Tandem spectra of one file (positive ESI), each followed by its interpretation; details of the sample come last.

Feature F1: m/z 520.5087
93.068,71 / 185.887,60 / 252.280,126 / 263.316,58 / 264.269,999 "C18H34N+" / 265.269,207 / 282.284,311 / 283.280,58 / 331.098,69 / 341.111,65
Cer 18:1;O2/16:0, C34H67NO3, [M+H-H2O]+; ceramide by its class-specific fragments. Double-bond positions are not determined. Elutes at 6.4 min.

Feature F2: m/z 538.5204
95.085,31 / 252.271,100 / 264.269,999 "C18H34N+" / 265.274,185 / 282.280,137 "C18H36NO+" / 283.287,23
Lipid: Cer 18:1;O2/16:0 (C34H67NO3, [M+H]+). Elutes at 6.5 min.

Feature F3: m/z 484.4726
200.196,89 / 228.233,999 "C14H30NO+" / 229.232,179 / 255.224,142 / 257.273,149 / 283.264,893 "C18H35O2+" / 284.265,179 / 284.296,195 "C18H38NO+" / 422.139,80 / 484.468,265 "precursor"
The ion is C30H62NO3+. Elutes at 6.6 min.

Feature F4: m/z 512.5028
102.090,79 / 230.249,27 / 256.264,999 "C16H34NO+" / 257.269,223 / 274.275,166 "C16H36NO2+" / 275.276,40 / 283.264,951 "C18H35O2+" / 284.270,207 / 510.517,32 / 512.504,679 "precursor"
The ion is C32H66NO3+. Elutes at 6.7 min.

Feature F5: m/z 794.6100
137.129,50 / 163.081,67 / 184.074,200 "C5H15NO4P+" / 314.929,56 / 320.863,178 / 388.853,88 / 579.549,54 "C41H71O+" / 736.562,77 "C43H79NO6P+ loss of C3H6O" / 790.840,61 / 794.618,999
Lipid: PC O-38:5 (C46H84NO7P, [M+H]+). Sum composition; the individual chains are not resolved. Elutes at 6.7 min.

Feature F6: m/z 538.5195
200.952,42 / 252.270,102 / 253.271,37 / 256.264,177 "C16H34NO+" / 264.269,999 "C18H34N+" / 265.273,225 / 282.279,148 "C18H36NO+" / 283.267,59 / 284.295,87 "C18H38NO+" / 311.295,119 "C20H39O2+"
Level 3: Cer 18:1;O2/16:0 | C34H67NO3 | [M+H]+. Double-bond positions are not determined. Elutes at 6.9 min.

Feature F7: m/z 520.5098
95.086,41 "C7H11+" / 181.779,33 / 252.270,114 "C17H34N+" / 256.264,45 "C16H34NO+" / 264.271,999 / 265.270,247 / 266.274,31 / 282.283,181 / 283.285,110 / 517.380,44
[M+H-H2O]+ of Cer 18:1;O2/16:0, C34H67NO3 (rule-based lipid annotation). Elutes at 6.9 min.

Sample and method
Mass spectrometer: maXis
Run type: blank
Method: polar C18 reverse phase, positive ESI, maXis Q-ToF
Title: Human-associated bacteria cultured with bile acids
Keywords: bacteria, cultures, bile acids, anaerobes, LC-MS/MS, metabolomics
